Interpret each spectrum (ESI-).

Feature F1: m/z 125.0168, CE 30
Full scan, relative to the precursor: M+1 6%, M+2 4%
(98.0060 100) <C4H4NS- (loss of HCN)>
(125.0169 49) <precursor>
(57.9746 4)
Assignment: C5H5N2S-; most likely C5H6N2S as [M-H]-. No structure assigned. Retention 10.6 min.

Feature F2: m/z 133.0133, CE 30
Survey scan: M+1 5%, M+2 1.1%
(115.0027 100) <C4H3O4- (loss of H2O)>
(133.0133 47) <precursor>
(71.0127 30) <C3H3O2- (loss of CH2O3)>
(72.9921 8) <C2HO3- (loss of C2H4O2)>
(89.0233 7) <C3H5O3- (loss of CO2)>
Assignment: Malic acid, C4H6O5, [M-H]-, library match (level 2). SMILES O=C(O)CC(O)C(=O)O No standard was run, so an isomer is possible. Retention 10.8 min.

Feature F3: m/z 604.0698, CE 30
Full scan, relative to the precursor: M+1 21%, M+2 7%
(78.9580 100) <O3P->
(426.0104 47)
(158.9243 36)
(227.1974 29)
(444.0236 24)
(272.9567 22)
(384.9845 21)
(96.9685 21) <H2O4P->
(150.0413 20) <C5H4N5O->
(346.0450 19)
Assignment: Guanosine diphosphate mannose, Nc1nc2c(ncn2C2OC(COP(=O)(O)OP(=O)(O)OC3OC(CO)C(O)C(O)C3O)C(O)C2O)c(=O)[nH]1 or a close isomer (C16H25N5O16P2, [M-H]-). Retention 11.3 min.
Candidates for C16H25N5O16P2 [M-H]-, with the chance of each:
  Guanosine diphosphate mannose, Nc1nc2c(ncn2C2OC(COP(=O)(O)OP(=O)(O)OC3OC(CO)C(O)C(O)C3O)C(O)C2O)c(=O)[nH]1: 0.38
  CC1OC(OP(=O)(O)OP(=O)(O)OCC2OC(n3cnc4c(=O)[nH]c(N)nc43)C(O)C2O)C(O)C(O)C1(O)O: 0.09
  NC1=NC(=O)C2N=CN(C3OC(COP(=O)(O)OP(=O)(O)OC4OC(CO)C(O)C(O)C4O)C(O)C3O)C2=N1: 0.03
  Nc1[nH]c(=O)nc2c1ncn2C1OC(COP(=O)(O)OP(=O)(O)OC2OC(CO)C(O)C(O)C2O)C(O)C1O: 0.03
  other: 0.47

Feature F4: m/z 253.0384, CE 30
(96.9591 100) <HO4S->
(253.0385 22) <precursor>
(234.9037 13)
(80.9641 7) <HO3S->
(127.0754 6) <C7H11O2->
(171.0655 4)
Assignment: C8H13O7S-; most likely C8H14O7S as [M-H]-. No structure assigned. Retention 11.1 min.

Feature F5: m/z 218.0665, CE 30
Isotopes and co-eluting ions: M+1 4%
(74.0236 100) <C2H4NO2->
(116.0342 93) <C4H6NO3->
(156.0657 59) <C7H10NO3- (loss of CH2O3)>
(200.0558 15) <C8H10NO5- (loss of H2O)>
(218.0665 11) <precursor>
(99.0441 9) <C5H7O2->
(158.0449 8) <C6H8NO4- (loss of C2H4O2)>
(101.0233 7) <C4H5O3->
(143.0340 3)
Assignment: C8H12NO6-; most likely C8H13NO6 as [M-H]-. No structure assigned. Retention 10.7 min.
Candidates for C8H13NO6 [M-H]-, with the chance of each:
  CC(O)(CC(=O)O)CC(=O)NCC(=O)O: 0.28
  other: 0.72

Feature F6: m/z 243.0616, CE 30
(127.0503 100) <C5H7N2O2->
(128.0343 66) <C5H6NO3->
(243.0621 50) <precursor>
(115.0027 38) <C4H3O4->
(199.0719 37) <C8H11N2O4- (loss of CO2)>
(71.0127 15) <C3H3O2->
(171.0056 13)
(116.9275 12)
(155.0816 12) <C7H11N2O2- (loss of C2O4)>
(114.0551 12) <C5H8NO2->
Assignment: The ion is C9H11N2O6-. Retention 10.6 min.

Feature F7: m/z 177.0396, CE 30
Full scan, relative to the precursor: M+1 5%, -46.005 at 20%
(115.0391 100) <C5H7O3- (loss of CH2O3)>
(73.0284 33) <C3H5O2->
(177.0398 23) <precursor>
(159.0292 17) <C6H7O5- (loss of H2O)>
(71.0492 16) <C4H7O->
(97.0285 10) <C5H5O2- (loss of CH4O4)>
(59.0127 5) <C2H3O2->
(141.0186 4)
Assignment: The ion is C6H9O6-. Retention 10.9 min.

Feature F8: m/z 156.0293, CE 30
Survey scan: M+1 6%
(59.0127 100) <C2H3O2- (loss of C4H3NO2)>
(112.0393 78) <C5H6NO2- (loss of CO2)>
(156.0293 77) <precursor>
(98.0237 45) <C4H4NO2- (loss of C2H2O2)>
(84.0080 40) <C3H2NO2- (loss of C3H4O2)>
(60.0160 33)
(97.0159 6)
(74.0236 5) <C2H4NO2- (loss of C4H2O2)>
(70.0287 5) <C3H4NO- (loss of C3H2O3)>
Assignment: Best ion formula, uncertain: C6H6NO4-. Retention 10.7 min.

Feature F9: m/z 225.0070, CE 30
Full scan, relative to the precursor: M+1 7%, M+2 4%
(225.0069 100) <precursor>
(80.9641 20) <HO3S->
(143.0340 19) <C6H7O4- (loss of H2O3S)>
(99.0441 17) <C5H7O2->
(96.9685 3)
(78.9579 1)
Assignment: The ion is C6H9O7S-. Retention 11.2 min.

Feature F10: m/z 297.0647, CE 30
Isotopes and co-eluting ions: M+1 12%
(297.0647 100) <precursor>
(215.0920 18) <C10H15O5- (loss of H2O3S)>
(80.9641 17) <HO3S->
(171.1018 10) <C9H15O3->
(59.0127 5) <C2H3O2->
(237.0434 4) <C8H13O6S- (loss of C2H4O2)>
(235.0640 4) <C9H15O5S- (loss of CH2O3)>
(153.0911 1) <C9H13O2->
(155.0706 1) <C8H11O3->
(197.0813 1) <C10H13O4- (loss of H4O4S)>
Assignment: The ion is C10H17O8S-. Retention 11.0 min.

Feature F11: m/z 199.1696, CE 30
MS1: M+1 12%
(199.1699 100) <precursor>
(155.1069 1) <C9H15O2- (loss of C3H8)>
(153.0058 1)
(155.1430 1) <C10H19O- (loss of C2H4O)>
Assignment: The ion is C12H23O2-. Retention 21.7 min.

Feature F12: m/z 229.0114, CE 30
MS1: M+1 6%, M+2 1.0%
(78.9581 100) <O3P->
(96.9686 45) <H2O4P->
(211.0008 41) <C5H8O7P- (loss of H2O)>
(138.9793 24) <C2H4O5P- (loss of C3H6O3)>
(229.0117 13) <precursor>
Assignment: The ion is C5H10O8P-. Retention 11.3 min.

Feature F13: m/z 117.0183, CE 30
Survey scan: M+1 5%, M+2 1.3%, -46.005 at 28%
(73.0284 100) <C3H5O2- (loss of CO2)>
(99.9247 33)
(117.0182 32) <precursor>
(99.0078 9) <C4H3O3- (loss of H2O)>
Assignment: The ion is C4H5O4-. Retention 11.0 min.

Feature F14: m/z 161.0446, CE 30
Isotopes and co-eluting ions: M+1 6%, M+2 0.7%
(161.0447 100) <precursor>
(143.0340 51) <C6H7O4- (loss of H2O)>
(117.0547 17) <C5H9O3- (loss of CO2)>
(99.0441 17) <C5H7O2- (loss of CH2O3)>
(71.0491 7) <C4H7O- (loss of C2H2O4)>
(115.0390 6) <C5H7O3- (loss of CH2O2)>
(97.0284 2)
Assignment: The ion is C6H9O5-. Class: Fatty Acyls. Retention 10.6 min.

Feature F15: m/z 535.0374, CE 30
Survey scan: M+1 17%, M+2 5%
(323.0284 100) <C7H17O10P2->
(78.9579 32) <O3P->
(96.9685 18) <H2O4P->
(211.0007 16) <C5H8O7P->
(384.9840 12)
(290.9675 7)
(272.9568 7)
(280.0226 5)
(158.9245 3)
Assignment: [M-H]-, C14H22N2O16P2, C1(OP(=O)(O)OP(=O)(O)OCC2OC(n3ccc(=O)[nH]c3=O)C(O)C2O)OCC(O)C(O)C1O, UDP-xylose [level 2] No standard was run, so an isomer is possible. Retention 10.8 min.

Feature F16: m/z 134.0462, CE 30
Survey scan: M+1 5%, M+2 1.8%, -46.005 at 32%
(134.0462 100) <precursor>
(107.0353 11) <C4H3N4- (loss of HCN)>
(92.0243 2) <C4H2N3- (loss of CH2N2)>
(116.0586 1)
(74.0501 1)
(77.0791 1)
Assignment: The ion is C5H4N5-. Retention 20.7 min.

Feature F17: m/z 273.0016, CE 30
(96.9686 100) <H2O4P->
(116.9276 42)
(174.9461 25)
(78.9580 21) <O3P->
(236.9021 11)
(254.8680 4)
(156.9355 3)
Assignment: The ion is C6H10O10P-. Class: Organooxygen compounds. Retention 11.6 min.

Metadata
Organism: Mus musculus
Acquired on: Thermo Q Exactive HF-X Orbitrap
This injection: material: Liver; treatment: fed (control); method: HILIC negative mode; genotype: wild type; extract: acetonitrile/methanol/water 4/4/2
Dataset: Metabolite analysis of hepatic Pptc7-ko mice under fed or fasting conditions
